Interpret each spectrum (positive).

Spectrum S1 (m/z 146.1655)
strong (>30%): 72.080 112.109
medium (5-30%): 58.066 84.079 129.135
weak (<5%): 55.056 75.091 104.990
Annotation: Neutral formula C7H19N3 ([M+H]+); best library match spermidine, SMILES NCCCCNCCCN. Belongs to Organic nitrogen compounds / Organonitrogen compounds. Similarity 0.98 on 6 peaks. Elutes at 7 s.
Peaks: 72.080 C4H10N+ (*CCCCN); 75.091 C3H11N2+ loss of C4H9N

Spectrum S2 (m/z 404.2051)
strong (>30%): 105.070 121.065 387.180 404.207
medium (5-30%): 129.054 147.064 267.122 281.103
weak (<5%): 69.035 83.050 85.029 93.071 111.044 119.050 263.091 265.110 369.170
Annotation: Likely formula C22H26O6 ([M+NH4]+, ion C22H30NO6+). Elutes at 31 s.
Ranked candidates for C22H26O6 [M+NH4]+: Cc1ccc(C2OC3COC(c4ccc(C)cc4)OC3C(C(O)CO)O2)cc1: 47%; Cc1cccc(C2OC3COC(c4cccc(C)c4)OC3C(C(O)CO)O2)c1: 6%; Cc1ccccc1C1OC2COC(c3ccccc3C)OC2C(C(O)CO)O1: 5%; Cc1ccc(C2OCC(C3OC(c4ccc(C)cc4)OC3C(O)CO)O2)cc1: 4%; not listed: 38%
Peaks: 105.070 C8H9+; 121.065 C8H9O+; 129.054 C6H9O3+; 267.122 C14H19O5+ loss of C8H11NO; 281.103 C14H17O6+ loss of C8H13N; 369.170 C22H25O5+ loss of H2O + NH3; 387.180 C22H27O6+ loss of NH3; 404.207 C22H30NO6+ (precursor)

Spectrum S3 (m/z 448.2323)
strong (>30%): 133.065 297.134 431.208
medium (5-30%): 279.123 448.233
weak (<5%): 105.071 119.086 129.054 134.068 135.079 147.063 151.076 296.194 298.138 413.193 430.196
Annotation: Likely formula C24H30O7 ([M+NH4]+, ion C24H34NO7+). Elutes at 34 s.
Peaks: 133.065 C9H9O+; 279.123 C15H19O5+ loss of C9H15NO2; 297.134 C15H21O6+ loss of C9H13NO; 431.208 C24H31O7+ loss of NH3; 448.233 C24H34NO7+ (precursor)

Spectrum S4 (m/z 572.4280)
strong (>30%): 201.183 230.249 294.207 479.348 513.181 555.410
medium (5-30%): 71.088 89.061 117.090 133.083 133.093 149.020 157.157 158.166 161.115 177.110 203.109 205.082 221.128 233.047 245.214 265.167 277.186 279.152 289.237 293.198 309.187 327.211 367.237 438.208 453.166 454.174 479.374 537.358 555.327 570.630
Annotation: No confident match or formula. Elutes at 52 s.

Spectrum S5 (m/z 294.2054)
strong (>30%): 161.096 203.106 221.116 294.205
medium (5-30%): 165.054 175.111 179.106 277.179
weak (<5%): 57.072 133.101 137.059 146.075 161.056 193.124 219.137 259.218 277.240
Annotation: The ion is C17H28NO3+. Class: Benzene and substituted derivatives. Elutes at 55 s.
Peaks: 161.096 C11H13O+ loss of C6H15NO2; 165.054 C9H9O3+ loss of C8H19N; 179.106 C11H15O2+ loss of C6H13NO; 221.116 C13H17O3+ loss of C4H11N; 277.179 C17H25O3+ loss of NH3; 294.205 C17H28NO3+ (precursor)

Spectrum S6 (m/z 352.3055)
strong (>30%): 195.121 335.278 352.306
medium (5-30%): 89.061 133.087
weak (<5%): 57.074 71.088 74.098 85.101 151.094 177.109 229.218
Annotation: Likely formula C18H38O5 ([M+NH4]+, ion C18H42NO5+). Class: Organooxygen compounds. Elutes at 69 s.
Ranked candidates for C18H38O5 [M+NH4]+: 2-[2-[2-(2-decoxyethoxy)ethoxy]ethoxy]ethanol, CCCCCCCCCCOCCOCCOCCOCCO: 49%; 2-[2-[2-[2-(8-methylnonoxy)ethoxy]ethoxy]ethoxy]ethanol, CC(C)CCCCCCCOCCOCCOCCOCCO: 4%; not listed: 47%
Peaks: 335.278 C18H39O5+ loss of NH3; 352.306 C18H42NO5+ (precursor)

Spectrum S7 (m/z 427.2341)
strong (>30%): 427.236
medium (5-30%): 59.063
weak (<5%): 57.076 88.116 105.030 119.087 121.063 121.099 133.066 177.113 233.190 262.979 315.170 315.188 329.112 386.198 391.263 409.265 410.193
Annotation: Not annotated. Elutes at 69 s.

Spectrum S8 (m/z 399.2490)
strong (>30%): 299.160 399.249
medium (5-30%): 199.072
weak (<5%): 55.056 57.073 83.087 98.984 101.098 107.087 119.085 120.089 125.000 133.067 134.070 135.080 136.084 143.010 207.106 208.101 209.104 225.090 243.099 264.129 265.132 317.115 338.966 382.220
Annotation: [M+H]+, C18H39O7P, CCCCOCCOP(=O)(OCCOCCCC)OCCOCCCC, Tri(butoxyethyl)phosphate [level 2] The spectrum does not separate it from CCCCOC(C)OP(=O)(OC(C)OCCCC)OC(C)OCCCC. Compound class: Organic phosphoric acids and derivatives. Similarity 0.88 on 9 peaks. Elutes at 72 s.
Peaks: 98.984 H4O4P+; 125.000 C2H6O4P+; 143.010 C2H8O5P+; 199.072 C6H16O5P+; 225.090 C8H18O5P+ loss of C10H22O2; 243.099 C8H20O6P+ loss of C10H20O; 299.160 C12H28O6P+ loss of C6H12O; 399.249 C18H40O7P+ (precursor)

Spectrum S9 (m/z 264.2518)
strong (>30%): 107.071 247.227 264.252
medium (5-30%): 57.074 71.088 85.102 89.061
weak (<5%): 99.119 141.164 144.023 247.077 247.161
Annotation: Likely formula C14H30O3 ([M+NH4]+, ion C14H34NO3+). Elutes at 73 s.
Ranked candidates for C14H30O3 [M+NH4]+: 2-(2-decoxyethoxy)ethanol, CCCCCCCCCCOCCOCCO: 42%; 2-[2-(8-methylnonoxy)ethoxy]ethanol, CC(C)CCCCCCCOCCOCCO: 5%; 2-[2-(3-methylnonoxy)ethoxy]ethanol, CCCCCCC(C)CCOCCOCCO: 4%; 2-[2-(7-methylnonoxy)ethoxy]ethanol, CCC(C)CCCCCCOCCOCCO: 3%; not listed: 46%
Peaks: 107.071 C4H11O3+ loss of C10H23N; 247.227 C14H31O3+ loss of NH3; 264.252 C14H34NO3+ (precursor)

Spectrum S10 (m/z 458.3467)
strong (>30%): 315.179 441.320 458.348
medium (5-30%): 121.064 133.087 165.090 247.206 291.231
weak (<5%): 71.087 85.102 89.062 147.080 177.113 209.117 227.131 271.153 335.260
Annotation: Likely formula C25H44O6 ([M+NH4]+, ion C25H48NO6+). Class: Benzene and substituted derivatives. Elutes at 87 s.
Ranked candidates for C25H44O6 [M+NH4]+: CCCCCCC(C)(C)c1ccc(OCCOCCOCCOCCOCCO)cc1: 50%; CCCCCCCCCc1ccc(OCCOCCOCCOCCOCCO)cc1: 6%; CCC(C)CCC(CC)c1ccc(OCCOCCOCCOCCOCCO)cc1: 4%; CCCCCC(C)(CC)c1ccc(OCCOCCOCCOCCOCCO)cc1: 4%; not listed: 36%
Peaks: 121.064 C8H9O+; 165.090 C10H13O2+; 209.117 C12H17O3+; 247.206 C17H27O+; 315.179 C16H27O6+ loss of C9H21N; 441.320 C25H45O6+ loss of NH3; 458.348 C25H48NO6+ (precursor)

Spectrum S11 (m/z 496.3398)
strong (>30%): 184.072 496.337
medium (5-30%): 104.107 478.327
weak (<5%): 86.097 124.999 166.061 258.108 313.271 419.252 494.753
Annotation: [M+H]+ of LPC 16:0, C24H50NO7P (rule-based lipid annotation). Elutes at 92 s.
Peaks: 104.107 C5H14NO+; 124.999 C2H6O4P+; 184.072 C5H15NO4P+; 478.327 C24H49NO6P+ loss of H2O; 496.337 C24H51NO7P+ (precursor)

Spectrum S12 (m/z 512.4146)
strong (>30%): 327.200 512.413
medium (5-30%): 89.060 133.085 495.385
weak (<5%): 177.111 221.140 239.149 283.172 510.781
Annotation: Likely formula C26H54O8 ([M+NH4]+, ion C26H58NO8+). Class: Organooxygen compounds. Elutes at 95 s.
Ranked candidates for C26H54O8 [M+NH4]+: Dodecylheptaglycol, CCCCCCCCCCCCOCCOCCOCCOCCOCCOCCOCCO: 18%; CCCCCCCCCCC(C)OCCOCCOCCOCCOCCOCCOCCO (in silico): 7%; CCCCCCCC(CCCC)OCCOCCOCCOCCOCCOCCOCCO: 6%; not listed: 69%
Peaks: 89.060 C4H9O2+; 133.085 C6H13O3+; 327.200 C14H31O8+ loss of C12H27N; 512.413 C26H58NO8+ (precursor)

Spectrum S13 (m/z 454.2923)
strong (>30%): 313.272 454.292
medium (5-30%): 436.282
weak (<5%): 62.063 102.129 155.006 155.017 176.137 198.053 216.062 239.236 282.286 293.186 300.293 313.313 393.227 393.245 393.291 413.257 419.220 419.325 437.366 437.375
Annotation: LPE 16:0, C21H44NO7P, [M+H]+; lysophosphatidylethanolamine by its class-specific fragments. Elutes at 100 s.
Peaks: 436.282 C21H43NO6P+ loss of H2O; 454.292 C21H45NO7P+ (precursor)

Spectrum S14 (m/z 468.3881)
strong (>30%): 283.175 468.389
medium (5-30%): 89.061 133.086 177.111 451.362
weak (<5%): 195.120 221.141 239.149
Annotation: Likely formula C24H50O7 ([M+NH4]+, ion C24H54NO7+). Class: Organooxygen compounds. Elutes at 100 s.
Ranked candidates for C24H50O7 [M+NH4]+: Hexaethylene glycol monododecyl ether, CCCCCCCCCCCCOCCOCCOCCOCCOCCOCCO: 45%; CCCCCCCCCCC(C)OCCOCCOCCOCCOCCOCCO (in silico): 4%; CCCCCCCC(CCCC)OCCOCCOCCOCCOCCOCCO: 3%; not listed: 48%
Peaks: 283.175 C12H27O7+ loss of C12H27N; 451.362 C24H51O7+ loss of NH3; 468.389 C24H54NO7+ (precursor)

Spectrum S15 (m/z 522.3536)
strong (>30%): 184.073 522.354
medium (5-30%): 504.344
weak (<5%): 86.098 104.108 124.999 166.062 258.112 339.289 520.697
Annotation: Lipid: LPC 18:1 (C26H52NO7P, [M+H]+). The chain is known only by its carbons and double bonds. Elutes at 103 s.
Peaks: 104.108 C5H14NO+; 184.073 C5H15NO4P+; 504.344 C26H51NO6P+ loss of H2O; 522.354 C26H53NO7P+ (precursor)

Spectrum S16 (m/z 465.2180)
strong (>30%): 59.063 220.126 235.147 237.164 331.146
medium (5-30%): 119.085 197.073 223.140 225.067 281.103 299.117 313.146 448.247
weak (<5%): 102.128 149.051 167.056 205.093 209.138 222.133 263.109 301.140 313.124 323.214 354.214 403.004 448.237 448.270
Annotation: Unknown. Elutes at 115 s.

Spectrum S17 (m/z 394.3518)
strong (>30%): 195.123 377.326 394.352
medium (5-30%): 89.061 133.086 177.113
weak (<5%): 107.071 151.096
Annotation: Likely formula C21H44O5 ([M+NH4]+, ion C21H48NO5+). Class: Organooxygen compounds. Elutes at 130 s.
Ranked candidates for C21H44O5 [M+NH4]+: 2-[2-[2-(2-tridecoxyethoxy)ethoxy]ethoxy]ethanol, CCCCCCCCCCCCCOCCOCCOCCOCCO: 26%; 2-[2-[2-[2-(11-methyldodecoxy)ethoxy]ethoxy]ethoxy]ethanol, CC(C)CCCCCCCCCCOCCOCCOCCOCCO: 3%; not listed: 71%
Peaks: 195.123 C8H19O5+ loss of C13H29N; 377.326 C21H45O5+ loss of NH3; 394.352 C21H48NO5+ (precursor)

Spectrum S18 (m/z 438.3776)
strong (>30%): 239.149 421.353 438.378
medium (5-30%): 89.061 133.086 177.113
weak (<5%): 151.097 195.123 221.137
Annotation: Likely formula C23H48O6 ([M+NH4]+, ion C23H52NO6+). Class: Organooxygen compounds. Elutes at 130 s.
Ranked candidates for C23H48O6 [M+NH4]+: 2-[2-[2-[2-(2-tridecoxyethoxy)ethoxy]ethoxy]ethoxy]ethanol, CCCCCCCCCCCCCOCCOCCOCCOCCOCCO: 20%; CCCCCCCCCCCC(C)OCCOCCOCCOCCOCCO (in silico): 8%; CC(C)CC(C)CCCC(C)CCOCCOCCOCCOCCOCCO: 3%; not listed: 69%
Peaks: 195.123 C8H19O5+; 239.149 C10H23O6+ loss of C13H29N; 421.353 C23H49O6+ loss of NH3; 438.378 C23H52NO6+ (precursor)

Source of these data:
Source: Homo sapiens
Sample: strain: HuH-7_Lok; genotype: LOC antisense knockdown; method: positive mode QTOF; treatment: BSA-oleic acid; dose: 200 uM; material: cells; time: 24 hours; medium: delipidated serum DMEM
Data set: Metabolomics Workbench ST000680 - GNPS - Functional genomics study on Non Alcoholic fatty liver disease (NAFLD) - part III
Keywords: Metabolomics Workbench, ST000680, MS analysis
